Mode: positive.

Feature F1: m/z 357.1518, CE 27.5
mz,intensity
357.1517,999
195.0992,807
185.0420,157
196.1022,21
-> Likely formula C15H26O8 ([M+Na]+, ion C15H26NaO8+).

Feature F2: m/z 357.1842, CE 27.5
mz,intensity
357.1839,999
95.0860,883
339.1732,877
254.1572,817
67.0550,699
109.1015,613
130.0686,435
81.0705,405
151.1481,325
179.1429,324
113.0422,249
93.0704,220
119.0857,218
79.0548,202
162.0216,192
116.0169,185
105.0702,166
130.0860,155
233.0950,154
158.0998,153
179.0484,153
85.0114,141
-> Fragments: 339.1732 C17H27N2O3S+, 254.1572 C14H24NOS+, 95.0860 C7H11+. Likely formula C17H28N2O4S ([M+H]+, ion C17H29N2O4S+).
Candidates for C17H28N2O4S [M+H]+, with the chance of each: 20% COc1ccc(NCC2(C)CC(O)CC(C)(C)C2)cc1S(N)(=O)=O | 80% none of these

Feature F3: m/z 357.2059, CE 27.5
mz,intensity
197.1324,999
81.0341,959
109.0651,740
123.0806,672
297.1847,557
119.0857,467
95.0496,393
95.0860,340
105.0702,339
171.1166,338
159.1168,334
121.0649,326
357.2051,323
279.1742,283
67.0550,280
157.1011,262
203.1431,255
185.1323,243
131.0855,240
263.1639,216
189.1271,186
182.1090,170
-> Ion formula C22H29O4+; adduct and structure open.

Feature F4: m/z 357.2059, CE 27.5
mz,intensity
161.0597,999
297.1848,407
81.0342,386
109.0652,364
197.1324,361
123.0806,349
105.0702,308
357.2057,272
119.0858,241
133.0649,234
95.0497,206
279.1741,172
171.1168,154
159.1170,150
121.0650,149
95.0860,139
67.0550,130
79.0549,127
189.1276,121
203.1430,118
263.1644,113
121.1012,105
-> Main product ions: 297.1848 C20H25O2+, 161.0597 C10H9O2+, 81.0342 C5H5O+. Ion formula C22H29O4+; adduct and structure open.

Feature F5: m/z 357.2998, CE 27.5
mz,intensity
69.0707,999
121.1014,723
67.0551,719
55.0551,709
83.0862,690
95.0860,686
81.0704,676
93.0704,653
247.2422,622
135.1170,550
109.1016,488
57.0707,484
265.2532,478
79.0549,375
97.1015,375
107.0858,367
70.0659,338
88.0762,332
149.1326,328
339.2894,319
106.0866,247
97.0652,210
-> MG 18:1, C21H40O4, [M+H]+ (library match). Double-bond position and branching are not determined.

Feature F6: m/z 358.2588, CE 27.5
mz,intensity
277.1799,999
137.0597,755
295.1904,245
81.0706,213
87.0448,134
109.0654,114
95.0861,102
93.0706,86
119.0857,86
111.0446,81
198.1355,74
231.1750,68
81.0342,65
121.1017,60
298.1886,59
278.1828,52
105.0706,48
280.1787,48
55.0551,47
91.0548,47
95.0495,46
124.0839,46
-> Likely formula C19H32O5 ([M+NH4]+, ion C19H36NO5+).
Candidates for C19H32O5 [M+NH4]+, with the chance of each: 26% COC(=O)CCCCCCCCCCC1(OC)OC(=O)C(C)=C1C | 74% none of these

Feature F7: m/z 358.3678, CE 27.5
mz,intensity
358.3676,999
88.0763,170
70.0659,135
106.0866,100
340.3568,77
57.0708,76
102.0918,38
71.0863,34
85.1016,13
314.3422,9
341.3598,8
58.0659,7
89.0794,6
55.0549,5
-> Ion formula C22H48NO2+; adduct and structure open.

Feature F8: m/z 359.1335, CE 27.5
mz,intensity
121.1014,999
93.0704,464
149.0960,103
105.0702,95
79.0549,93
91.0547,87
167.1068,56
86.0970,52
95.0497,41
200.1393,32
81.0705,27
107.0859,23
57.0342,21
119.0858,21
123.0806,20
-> Likely formula C16H22O9 ([M+H]+, ion C16H23O9+).

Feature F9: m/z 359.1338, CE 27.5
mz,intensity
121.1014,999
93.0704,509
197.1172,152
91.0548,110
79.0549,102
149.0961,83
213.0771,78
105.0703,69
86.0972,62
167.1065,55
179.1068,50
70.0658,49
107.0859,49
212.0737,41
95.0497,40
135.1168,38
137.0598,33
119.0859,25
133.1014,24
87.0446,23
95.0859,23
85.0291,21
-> Likely formula C16H22O9 ([M+H]+, ion C16H23O9+).

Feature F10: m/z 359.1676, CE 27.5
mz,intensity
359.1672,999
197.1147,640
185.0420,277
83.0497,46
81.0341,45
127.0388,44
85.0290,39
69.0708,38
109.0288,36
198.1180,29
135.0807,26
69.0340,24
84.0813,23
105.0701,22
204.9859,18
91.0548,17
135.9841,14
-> Likely formula C15H28O8 ([M+Na]+, ion C15H28NaO8+).

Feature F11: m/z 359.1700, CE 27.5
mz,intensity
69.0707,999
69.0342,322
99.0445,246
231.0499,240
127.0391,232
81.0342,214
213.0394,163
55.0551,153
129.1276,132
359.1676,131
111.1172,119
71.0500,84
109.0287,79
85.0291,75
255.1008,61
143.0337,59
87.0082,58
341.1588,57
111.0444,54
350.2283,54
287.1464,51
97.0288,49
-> Ion formula C17H27O8+; adduct and structure open.

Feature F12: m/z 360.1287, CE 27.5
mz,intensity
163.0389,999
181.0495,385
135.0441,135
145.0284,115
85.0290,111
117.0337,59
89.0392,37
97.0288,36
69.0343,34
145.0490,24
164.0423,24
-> Glucocaffeic acid, O=C(O)C=Cc1ccc(OC2OC(CO)C(O)C(O)C2O)c(O)c1 or a close isomer (C15H18O9, [M+NH4]+).
Candidates for C15H18O9 [M+NH4]+, with the chance of each: 22% Glucocaffeic acid, O=C(O)C=Cc1ccc(OC2OC(CO)C(O)C(O)C2O)c(O)c1 | 21% Caffeic acid 3-glucoside, O=C(O)C=Cc1ccc(O)c(OC2OC(CO)C(O)C(O)C2O)c1 | 11% Caffeic acid hexoside, O=C(C=Cc1ccc(O)c(O)c1)OC1OC(CO)C(O)C(O)C1O | 46% none of these

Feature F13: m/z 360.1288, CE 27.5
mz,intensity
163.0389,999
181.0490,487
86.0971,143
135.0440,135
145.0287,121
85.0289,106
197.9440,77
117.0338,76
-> Glucocaffeic acid, O=C(O)C=Cc1ccc(OC2OC(CO)C(O)C(O)C2O)c(O)c1 or a close isomer (C15H18O9, [M+NH4]+).
Candidates for C15H18O9 [M+NH4]+, with the chance of each: 22% Glucocaffeic acid, O=C(O)C=Cc1ccc(OC2OC(CO)C(O)C(O)C2O)c(O)c1 | 21% Caffeic acid 3-glucoside, O=C(O)C=Cc1ccc(O)c(OC2OC(CO)C(O)C(O)C2O)c1 | 11% Caffeic acid hexoside, O=C(C=Cc1ccc(O)c(O)c1)OC1OC(CO)C(O)C(O)C1O | 46% none of these

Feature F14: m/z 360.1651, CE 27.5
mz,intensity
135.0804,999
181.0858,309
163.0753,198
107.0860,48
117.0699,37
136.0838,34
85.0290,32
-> Likely formula C16H22O8 ([M+NH4]+, ion C16H26NO8+).
Candidates for C16H22O8 [M+NH4]+, with the chance of each: 12% Cc1ccc(C(C)C(=O)O)c(OC2OC(CO)C(O)C(O)C2O)c1 (in silico) | 88% none of these

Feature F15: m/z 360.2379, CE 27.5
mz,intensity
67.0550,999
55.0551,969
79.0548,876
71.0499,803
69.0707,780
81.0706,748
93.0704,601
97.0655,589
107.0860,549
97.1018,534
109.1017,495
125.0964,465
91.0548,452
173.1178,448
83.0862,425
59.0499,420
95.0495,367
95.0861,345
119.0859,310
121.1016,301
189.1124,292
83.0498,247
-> Likely formula C18H30O6 ([M+NH4]+, ion C18H34NO6+).

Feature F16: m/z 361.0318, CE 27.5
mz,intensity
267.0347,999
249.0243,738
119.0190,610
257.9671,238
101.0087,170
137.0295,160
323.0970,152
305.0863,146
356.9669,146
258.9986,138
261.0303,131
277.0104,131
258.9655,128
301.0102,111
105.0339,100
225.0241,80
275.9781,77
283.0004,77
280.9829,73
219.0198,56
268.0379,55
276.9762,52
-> Unassigned.

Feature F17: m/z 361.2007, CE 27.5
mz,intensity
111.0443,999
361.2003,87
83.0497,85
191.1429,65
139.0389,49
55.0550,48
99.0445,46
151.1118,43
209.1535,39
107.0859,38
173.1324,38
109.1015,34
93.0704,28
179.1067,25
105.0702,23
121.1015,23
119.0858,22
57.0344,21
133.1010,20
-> Assigned ions: 191.1429 C13H19O+, 139.0389 C7H7O3+, 111.0443 C6H7O2+, 83.0497 C5H7O+. Ion formula C21H29O5+; adduct and structure open.

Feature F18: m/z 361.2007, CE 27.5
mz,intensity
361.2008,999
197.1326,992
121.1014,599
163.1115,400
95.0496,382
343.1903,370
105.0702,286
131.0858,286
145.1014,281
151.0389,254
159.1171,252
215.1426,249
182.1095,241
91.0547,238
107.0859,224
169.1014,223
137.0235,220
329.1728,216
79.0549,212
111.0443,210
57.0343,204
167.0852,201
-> Ion formula C21H29O5+; adduct and structure open.

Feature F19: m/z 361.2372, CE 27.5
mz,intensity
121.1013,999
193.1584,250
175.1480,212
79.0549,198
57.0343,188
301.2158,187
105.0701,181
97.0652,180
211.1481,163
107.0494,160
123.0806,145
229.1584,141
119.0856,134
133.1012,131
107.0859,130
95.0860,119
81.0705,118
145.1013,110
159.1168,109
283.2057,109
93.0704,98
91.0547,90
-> Fragments: 301.2158 C20H29O2+, 193.1584 C13H21O+, 175.1480 C13H19+, 121.1013 C9H13+, 79.0549 C6H7+, 57.0343 C3H5O+. Ion formula C22H33O4+; adduct and structure open.

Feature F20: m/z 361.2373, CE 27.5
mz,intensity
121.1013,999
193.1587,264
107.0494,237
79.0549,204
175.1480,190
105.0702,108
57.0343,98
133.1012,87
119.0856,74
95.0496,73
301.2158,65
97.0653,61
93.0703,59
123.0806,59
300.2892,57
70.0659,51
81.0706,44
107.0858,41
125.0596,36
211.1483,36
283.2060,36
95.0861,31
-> Fragment formulas: 193.1587 C13H21O+, 175.1480 C13H19+, 121.1013 C9H13+, 107.0494 C7H7O+, 105.0702 C8H9+, 79.0549 C6H7+. Ion formula C22H33O4+; adduct and structure open.

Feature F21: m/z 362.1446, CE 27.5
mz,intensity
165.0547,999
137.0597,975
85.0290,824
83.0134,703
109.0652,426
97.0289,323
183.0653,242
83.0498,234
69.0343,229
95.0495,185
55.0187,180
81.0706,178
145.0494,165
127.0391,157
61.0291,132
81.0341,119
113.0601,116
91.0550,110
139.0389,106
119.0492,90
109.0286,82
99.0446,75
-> Likely formula C15H20O9 ([M+NH4]+, ion C15H24NO9+).

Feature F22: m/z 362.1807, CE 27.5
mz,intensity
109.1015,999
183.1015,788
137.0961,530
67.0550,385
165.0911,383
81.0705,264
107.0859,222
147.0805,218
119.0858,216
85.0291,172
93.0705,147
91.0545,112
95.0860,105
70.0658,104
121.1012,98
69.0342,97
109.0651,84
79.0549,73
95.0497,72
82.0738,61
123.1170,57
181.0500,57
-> Likely formula C16H24O8 ([M+NH4]+, ion C16H28NO8+).

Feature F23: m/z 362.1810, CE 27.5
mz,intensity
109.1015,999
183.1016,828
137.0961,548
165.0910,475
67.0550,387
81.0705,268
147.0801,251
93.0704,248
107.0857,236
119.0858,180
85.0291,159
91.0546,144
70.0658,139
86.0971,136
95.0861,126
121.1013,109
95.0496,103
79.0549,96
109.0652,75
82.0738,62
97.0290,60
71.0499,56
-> Likely formula C16H24O8 ([M+NH4]+, ion C16H28NO8+).

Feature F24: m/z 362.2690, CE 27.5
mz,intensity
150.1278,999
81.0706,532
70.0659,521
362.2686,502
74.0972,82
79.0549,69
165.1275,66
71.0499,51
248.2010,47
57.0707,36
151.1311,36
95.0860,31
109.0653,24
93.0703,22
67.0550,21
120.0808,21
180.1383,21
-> Ion formula C22H36NO3+; adduct and structure open.

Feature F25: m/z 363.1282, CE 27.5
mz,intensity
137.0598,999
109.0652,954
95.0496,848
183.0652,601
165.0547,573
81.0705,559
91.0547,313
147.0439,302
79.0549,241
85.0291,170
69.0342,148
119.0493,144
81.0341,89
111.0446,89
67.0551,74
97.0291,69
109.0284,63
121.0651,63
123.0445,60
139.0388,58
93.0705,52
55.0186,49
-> Likely formula C15H22O10 ([M+H]+, ion C15H23O10+).
Candidates for C15H22O10 [M+H]+, with the chance of each: 30% catalpol, OCC1OC(OC2OC=CC3C(O)C4OC4(CO)C23)C(O)C(O)C1O | 9% Antirrhinoside, CC12OC1C(O)C1(O)C=COC(OC3OC(CO)C(O)C(O)C3O)C12 | 4% O=C1OCCC2=C1COC(OC1OC(CO)C(O)C(O)C1O)C2CO | 57% none of these

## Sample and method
Source given for the study: Leonurus japonicus
Mass spectrometer: Q Exactive
Study: Reference metabolome of Leonurus japonicus, several tissues, redundant spectra removed
